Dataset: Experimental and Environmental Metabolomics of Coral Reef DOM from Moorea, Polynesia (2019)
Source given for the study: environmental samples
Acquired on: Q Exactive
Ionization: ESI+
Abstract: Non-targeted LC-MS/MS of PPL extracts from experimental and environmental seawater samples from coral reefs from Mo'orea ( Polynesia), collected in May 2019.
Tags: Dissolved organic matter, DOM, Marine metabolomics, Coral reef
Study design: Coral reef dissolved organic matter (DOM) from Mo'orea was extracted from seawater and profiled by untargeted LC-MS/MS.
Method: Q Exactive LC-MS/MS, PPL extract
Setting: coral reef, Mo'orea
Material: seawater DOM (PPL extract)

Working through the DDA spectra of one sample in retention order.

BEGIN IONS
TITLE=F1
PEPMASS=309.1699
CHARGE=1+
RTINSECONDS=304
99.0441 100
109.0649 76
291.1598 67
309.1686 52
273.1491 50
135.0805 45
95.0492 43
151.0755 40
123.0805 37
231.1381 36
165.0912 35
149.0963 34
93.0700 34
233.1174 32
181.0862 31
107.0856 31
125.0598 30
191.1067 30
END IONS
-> Peaks explained: 291.1598 C17H23O4+, 273.1491 C17H21O3+, 109.0649 C7H9O+, 99.0441 C5H7O2+. Ion formula C17H25O5+; adduct and structure open. Confidence 1.00.

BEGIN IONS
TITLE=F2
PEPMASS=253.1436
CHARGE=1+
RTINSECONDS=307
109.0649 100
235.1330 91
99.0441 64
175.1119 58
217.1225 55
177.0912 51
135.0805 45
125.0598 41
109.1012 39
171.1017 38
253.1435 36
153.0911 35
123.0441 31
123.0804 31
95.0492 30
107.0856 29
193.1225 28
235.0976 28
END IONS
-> Ion formula C14H21O4+; adduct and structure open. Confidence 1.00.

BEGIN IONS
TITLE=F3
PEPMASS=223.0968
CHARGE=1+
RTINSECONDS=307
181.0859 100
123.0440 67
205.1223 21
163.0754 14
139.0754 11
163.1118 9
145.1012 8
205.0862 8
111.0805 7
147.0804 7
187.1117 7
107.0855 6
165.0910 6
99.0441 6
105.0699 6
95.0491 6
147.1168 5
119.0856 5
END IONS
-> Assigned ions: 181.0859 C10H13O3+, 163.0754 C10H11O2+, 139.0754 C8H11O2+, 123.0440 C7H7O2+. Ion formula C12H15O4+; adduct and structure open. Confidence 1.00.

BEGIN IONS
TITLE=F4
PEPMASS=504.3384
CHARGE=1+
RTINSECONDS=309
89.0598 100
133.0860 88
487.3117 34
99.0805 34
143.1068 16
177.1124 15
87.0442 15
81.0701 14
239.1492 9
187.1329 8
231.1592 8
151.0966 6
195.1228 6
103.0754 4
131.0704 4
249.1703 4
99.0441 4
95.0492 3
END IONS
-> Fragment formulas: 487.3117 C22H47O11+, 89.0598 C4H9O2+. Likely formula C22H46O11 ([M+NH4]+, ion C22H50NO11+). Class: Organooxygen compounds. Confidence 1.00.

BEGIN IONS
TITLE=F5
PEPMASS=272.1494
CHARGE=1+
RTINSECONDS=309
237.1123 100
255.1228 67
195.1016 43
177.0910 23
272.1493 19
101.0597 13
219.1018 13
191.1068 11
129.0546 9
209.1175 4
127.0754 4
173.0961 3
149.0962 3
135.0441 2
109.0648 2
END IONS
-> Main product ions: 255.1228 C13H19O5+, 237.1123 C13H17O4+, 195.1016 C11H15O3+, 177.0910 C11H13O2+. Likely formula C13H18O5 ([M+NH4]+, ion C13H22NO5+). Confidence 0.99.

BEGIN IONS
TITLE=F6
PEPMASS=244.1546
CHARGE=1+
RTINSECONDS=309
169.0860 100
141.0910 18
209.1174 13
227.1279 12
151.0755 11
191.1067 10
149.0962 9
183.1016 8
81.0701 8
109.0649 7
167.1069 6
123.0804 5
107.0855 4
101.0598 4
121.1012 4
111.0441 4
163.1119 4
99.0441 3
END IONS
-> Peaks explained: 227.1279 C12H19O4+, 209.1174 C12H17O3+, 191.1067 C12H15O2+, 169.0860 C9H13O3+, 151.0755 C9H11O2+, 141.0910 C8H13O2+. Ion formula C12H22NO4+; adduct and structure open. Confidence 1.00.

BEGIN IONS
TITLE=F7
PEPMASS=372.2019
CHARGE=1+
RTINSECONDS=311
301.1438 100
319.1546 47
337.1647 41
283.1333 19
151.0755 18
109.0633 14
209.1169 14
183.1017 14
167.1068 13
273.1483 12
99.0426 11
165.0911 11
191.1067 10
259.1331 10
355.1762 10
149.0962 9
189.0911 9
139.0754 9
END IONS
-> Main product ions: 319.1546 C18H23O5+, 301.1438 C18H21O4+. Likely formula C18H26O7 ([M+NH4]+, ion C18H30NO7+). Confidence 0.99.

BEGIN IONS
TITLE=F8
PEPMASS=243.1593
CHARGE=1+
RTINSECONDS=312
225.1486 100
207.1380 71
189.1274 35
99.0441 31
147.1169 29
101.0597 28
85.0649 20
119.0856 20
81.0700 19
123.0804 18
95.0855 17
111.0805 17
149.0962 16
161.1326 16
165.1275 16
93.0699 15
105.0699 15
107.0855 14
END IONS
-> Peaks explained: 225.1486 C13H21O3+, 207.1380 C13H19O2+, 189.1274 C13H17O+, 99.0441 C5H7O2+. Likely formula C13H22O4 ([M+H]+, ion C13H23O4+). Confidence 0.85.

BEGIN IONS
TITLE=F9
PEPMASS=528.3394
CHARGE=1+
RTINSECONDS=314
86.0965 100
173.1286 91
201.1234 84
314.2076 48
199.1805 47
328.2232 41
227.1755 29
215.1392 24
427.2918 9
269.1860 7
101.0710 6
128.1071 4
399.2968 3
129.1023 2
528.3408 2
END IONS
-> Likely formula C25H45N5O7 ([M+H]+, ion C25H46N5O7+). Class: Carboxylic acids and derivatives. Confidence 0.97.

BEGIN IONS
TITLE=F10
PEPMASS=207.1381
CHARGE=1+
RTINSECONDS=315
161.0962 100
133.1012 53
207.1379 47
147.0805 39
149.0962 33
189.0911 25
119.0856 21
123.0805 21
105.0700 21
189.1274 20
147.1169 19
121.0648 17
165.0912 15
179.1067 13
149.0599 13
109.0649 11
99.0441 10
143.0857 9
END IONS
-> Fragments: 161.0962 C11H13O+, 147.0805 C10H11O+, 119.0856 C9H11+, 105.0700 C8H9+. Ion formula C13H19O2+; adduct and structure open. Confidence 1.00. May be an in-source fragment of F8.

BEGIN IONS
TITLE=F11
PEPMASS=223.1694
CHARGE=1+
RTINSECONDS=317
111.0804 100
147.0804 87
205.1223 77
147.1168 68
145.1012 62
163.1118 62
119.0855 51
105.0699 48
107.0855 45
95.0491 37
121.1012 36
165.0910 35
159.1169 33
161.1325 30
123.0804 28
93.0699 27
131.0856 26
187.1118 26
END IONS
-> Fragments: 163.1118 C11H15O+, 147.1168 C11H15+, 119.0855 C9H11+, 111.0804 C7H11O+, 107.0855 C8H11+, 105.0699 C8H9+. Ion formula C14H23O2+; adduct and structure open. Confidence 1.00.

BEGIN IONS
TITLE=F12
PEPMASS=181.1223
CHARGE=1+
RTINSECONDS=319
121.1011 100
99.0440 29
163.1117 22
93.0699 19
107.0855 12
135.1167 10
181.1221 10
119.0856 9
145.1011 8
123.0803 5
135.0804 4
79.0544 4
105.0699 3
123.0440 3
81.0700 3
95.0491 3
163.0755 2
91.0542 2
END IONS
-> Fragments: 163.1117 C11H15O+, 99.0440 C5H7O2+. Ion formula C11H17O2+; adduct and structure open. Confidence 1.00.

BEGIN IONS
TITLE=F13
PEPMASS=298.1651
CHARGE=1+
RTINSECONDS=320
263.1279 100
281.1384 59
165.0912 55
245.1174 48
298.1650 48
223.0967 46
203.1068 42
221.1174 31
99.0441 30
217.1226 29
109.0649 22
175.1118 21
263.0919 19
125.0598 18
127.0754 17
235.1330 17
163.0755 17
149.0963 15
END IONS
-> Assigned ions: 281.1384 C15H21O5+, 263.1279 C15H19O4+, 245.1174 C15H17O3+, 165.0912 C10H13O2+. Likely formula C15H20O5 ([M+NH4]+, ion C15H24NO5+). Confidence 0.99.

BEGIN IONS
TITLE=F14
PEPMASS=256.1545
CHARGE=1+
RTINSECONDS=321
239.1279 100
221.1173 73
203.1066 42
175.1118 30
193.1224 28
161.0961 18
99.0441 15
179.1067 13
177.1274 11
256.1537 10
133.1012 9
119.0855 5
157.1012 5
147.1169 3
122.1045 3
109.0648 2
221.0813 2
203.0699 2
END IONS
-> Main product ions: 239.1279 C13H19O4+, 221.1173 C13H17O3+, 203.1066 C13H15O2+. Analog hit: Ambrosic acid | C=C(C(=O)O)C1CC2(C)C(=O)CCC23OC1CC3C | [M+NH4]+ | delta -26.0157 | -C2H2. Ion C13H22NO4+, neutral C13H18O4. Probably C2H2 fewer; the site is not known. The scaffold is a hypothesis.

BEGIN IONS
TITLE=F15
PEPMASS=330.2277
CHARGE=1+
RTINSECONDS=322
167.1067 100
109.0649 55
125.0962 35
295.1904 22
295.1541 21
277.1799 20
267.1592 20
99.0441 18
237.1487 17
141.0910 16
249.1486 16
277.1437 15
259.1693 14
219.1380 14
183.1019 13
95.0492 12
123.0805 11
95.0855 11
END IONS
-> Fragment formulas: 295.1904 C17H27O4+, 277.1799 C17H25O3+, 267.1592 C15H23O4+, 167.1067 C10H15O2+, 125.0962 C8H13O+, 109.0649 C7H9O+. Likely formula C17H28O5 ([M+NH4]+, ion C17H32NO5+). Confidence 0.99.

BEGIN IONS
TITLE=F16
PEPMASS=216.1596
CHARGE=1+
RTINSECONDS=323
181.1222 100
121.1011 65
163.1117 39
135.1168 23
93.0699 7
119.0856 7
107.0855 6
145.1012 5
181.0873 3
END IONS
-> Fragments: 181.1222 C11H17O2+, 163.1117 C11H15O+, 135.1168 C10H15+. Likely formula C11H18O3 ([M+NH4]+, ion C11H22NO3+). Confidence 0.96.
Structure candidates for C11H18O3 [M+NH4]+, most likely first: 5-(6-oxoheptyl)oxolan-2-one, CC(=O)CCCCCC1CCC(=O)O1, p=0.30 | undecane-2,5,10-trione, CC(=O)CCCCC(=O)CCC(C)=O, p=0.12 | CC(=O)CCCCC1OC(=O)CC1C (in silico), p=0.04 | something else, p=0.54

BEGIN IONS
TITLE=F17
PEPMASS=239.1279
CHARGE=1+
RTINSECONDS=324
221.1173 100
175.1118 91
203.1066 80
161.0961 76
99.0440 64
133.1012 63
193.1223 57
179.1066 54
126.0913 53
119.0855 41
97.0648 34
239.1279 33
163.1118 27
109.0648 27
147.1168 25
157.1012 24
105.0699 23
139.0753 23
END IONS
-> Fragment formulas: 221.1173 C13H17O3+, 203.1066 C13H15O2+, 175.1118 C12H15O+, 161.0961 C11H13O+. Ion formula C13H19O4+; adduct and structure open. Confidence 0.98.
Structure candidates for C13H18O4 [M+H]+, most likely first: CC12CCC(=O)C(CCC(=O)O)C1CCC2=O, p=0.06 | CC(=O)C=CC12OC1(C)C(O)C(=O)CC2(C)C (in silico), p=0.04 | something else, p=0.90

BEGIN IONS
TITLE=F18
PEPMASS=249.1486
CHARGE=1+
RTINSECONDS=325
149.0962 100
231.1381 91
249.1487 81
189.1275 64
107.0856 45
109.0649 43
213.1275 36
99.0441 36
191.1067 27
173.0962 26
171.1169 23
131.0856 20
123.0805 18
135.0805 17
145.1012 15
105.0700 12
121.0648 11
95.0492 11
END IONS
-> Main product ions: 231.1381 C15H19O2+, 189.1275 C13H17O+. Ion formula C15H21O3+; adduct and structure open. Confidence 1.00.

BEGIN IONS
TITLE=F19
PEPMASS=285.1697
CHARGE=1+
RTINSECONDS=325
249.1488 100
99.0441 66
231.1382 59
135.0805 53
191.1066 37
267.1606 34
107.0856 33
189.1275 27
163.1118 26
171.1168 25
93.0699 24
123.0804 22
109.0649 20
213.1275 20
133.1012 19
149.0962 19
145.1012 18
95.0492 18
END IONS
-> Fragments: 249.1488 C15H21O3+, 99.0441 C5H7O2+. Ion formula C15H25O5+; adduct and structure open. Confidence 1.00.

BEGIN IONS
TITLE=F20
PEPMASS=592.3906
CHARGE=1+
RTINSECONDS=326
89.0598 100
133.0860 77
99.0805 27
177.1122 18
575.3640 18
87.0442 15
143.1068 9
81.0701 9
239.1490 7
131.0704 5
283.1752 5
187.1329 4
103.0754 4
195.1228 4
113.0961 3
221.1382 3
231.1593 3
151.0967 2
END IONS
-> Fragments: 575.3640 C26H55O13+, 177.1122 C8H17O4+, 89.0598 C4H9O2+. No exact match. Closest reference: dodecaethylene glycol, OCCOCCOCCOCCOCCOCCOCCOCCOCCOCCOCCOCCO ([M+NH4]+ 564.3590), shifted by +28.0313 (+C2H4). Formula C26H54O13, [M+NH4]+. The formula is firmer than the structure.

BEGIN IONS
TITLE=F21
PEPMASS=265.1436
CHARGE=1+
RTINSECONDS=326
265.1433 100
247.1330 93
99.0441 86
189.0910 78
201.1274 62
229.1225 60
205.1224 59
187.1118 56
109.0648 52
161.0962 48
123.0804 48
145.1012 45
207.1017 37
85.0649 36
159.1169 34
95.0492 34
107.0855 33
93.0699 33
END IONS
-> Fragment formulas: 247.1330 C15H19O3+, 189.0910 C12H13O2+, 99.0441 C5H7O2+. Ion formula C15H21O4+; adduct and structure open. Confidence 1.00.

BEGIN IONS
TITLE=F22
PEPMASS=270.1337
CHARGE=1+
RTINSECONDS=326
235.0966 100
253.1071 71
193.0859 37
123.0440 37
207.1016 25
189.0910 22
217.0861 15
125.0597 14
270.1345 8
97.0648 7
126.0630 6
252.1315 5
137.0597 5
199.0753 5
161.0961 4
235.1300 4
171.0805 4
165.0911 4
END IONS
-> Fragments: 253.1071 C13H17O5+, 235.0966 C13H15O4+. Likely formula C13H16O5 ([M+NH4]+, ion C13H20NO5+). Confidence 1.00.

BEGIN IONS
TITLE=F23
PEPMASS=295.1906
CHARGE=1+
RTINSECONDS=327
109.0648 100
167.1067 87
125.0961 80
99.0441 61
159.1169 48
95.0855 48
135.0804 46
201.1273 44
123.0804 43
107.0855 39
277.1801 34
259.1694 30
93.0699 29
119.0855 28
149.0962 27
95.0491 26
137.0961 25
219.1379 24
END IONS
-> Assigned ions: 167.1067 C10H15O2+, 125.0961 C8H13O+, 109.0648 C7H9O+. Ion formula C17H27O4+; adduct and structure open. Confidence 1.00.

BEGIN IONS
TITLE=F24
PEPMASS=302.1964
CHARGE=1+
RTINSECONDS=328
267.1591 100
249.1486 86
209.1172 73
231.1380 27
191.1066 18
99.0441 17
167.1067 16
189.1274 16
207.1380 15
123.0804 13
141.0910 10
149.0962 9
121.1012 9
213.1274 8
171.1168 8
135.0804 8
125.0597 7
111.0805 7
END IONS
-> Assigned ions: 267.1591 C15H23O4+, 249.1486 C15H21O3+. Ion formula C15H28NO5+; adduct and structure open. Confidence 1.00.

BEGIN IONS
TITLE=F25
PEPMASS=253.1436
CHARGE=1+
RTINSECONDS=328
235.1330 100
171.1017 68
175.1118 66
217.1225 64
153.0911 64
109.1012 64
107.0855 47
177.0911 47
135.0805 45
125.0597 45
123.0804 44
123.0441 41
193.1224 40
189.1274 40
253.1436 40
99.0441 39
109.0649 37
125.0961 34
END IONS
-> Peaks explained: 235.1330 C14H19O3+, 217.1225 C14H17O2+, 175.1118 C12H15O+, 171.1017 C9H15O3+. Ion formula C14H21O4+; adduct and structure open. Confidence 1.00.

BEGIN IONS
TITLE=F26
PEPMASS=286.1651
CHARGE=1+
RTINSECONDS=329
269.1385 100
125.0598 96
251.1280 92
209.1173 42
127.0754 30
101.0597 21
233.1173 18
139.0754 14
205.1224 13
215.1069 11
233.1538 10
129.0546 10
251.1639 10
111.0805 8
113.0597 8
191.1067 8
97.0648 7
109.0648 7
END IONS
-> Fragments: 269.1385 C14H21O5+, 251.1280 C14H19O4+, 125.0598 C7H9O2+. Likely formula C14H20O5 ([M+NH4]+, ion C14H24NO5+). Confidence 0.99.
Structure candidates for C14H20O5 [M+NH4]+, most likely first: CC1(C2CCC(C3(C)CCC(=O)O3)O2)CCC(=O)O1, p=0.47 | something else, p=0.53

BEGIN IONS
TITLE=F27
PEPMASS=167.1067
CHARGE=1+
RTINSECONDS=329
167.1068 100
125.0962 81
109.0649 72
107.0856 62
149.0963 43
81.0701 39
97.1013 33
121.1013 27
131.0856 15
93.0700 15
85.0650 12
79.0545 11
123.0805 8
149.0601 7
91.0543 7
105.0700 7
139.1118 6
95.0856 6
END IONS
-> Assigned ions: 125.0962 C8H13O+, 109.0649 C7H9O+, 107.0856 C8H11+. Ion formula C10H15O2+; adduct and structure open. Confidence 1.00.

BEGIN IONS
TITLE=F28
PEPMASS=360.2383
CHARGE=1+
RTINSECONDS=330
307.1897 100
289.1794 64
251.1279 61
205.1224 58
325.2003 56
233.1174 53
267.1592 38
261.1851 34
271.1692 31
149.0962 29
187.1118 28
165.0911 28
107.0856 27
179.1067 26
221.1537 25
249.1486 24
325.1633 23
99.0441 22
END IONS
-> Fragments: 307.1897 C18H27O4+, 289.1794 C18H25O3+. Likely formula C18H30O6 ([M+NH4]+, ion C18H34NO6+). Confidence 0.98.

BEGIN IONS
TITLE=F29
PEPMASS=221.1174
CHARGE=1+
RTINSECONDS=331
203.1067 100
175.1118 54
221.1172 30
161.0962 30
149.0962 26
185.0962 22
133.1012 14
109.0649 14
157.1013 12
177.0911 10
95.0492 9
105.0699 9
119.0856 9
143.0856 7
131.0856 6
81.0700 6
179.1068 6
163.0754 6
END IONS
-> Main product ions: 203.1067 C13H15O2+, 185.0962 C13H13O+, 175.1118 C12H15O+, 161.0962 C11H13O+. Ion formula C13H17O3+; adduct and structure open. Confidence 1.00.
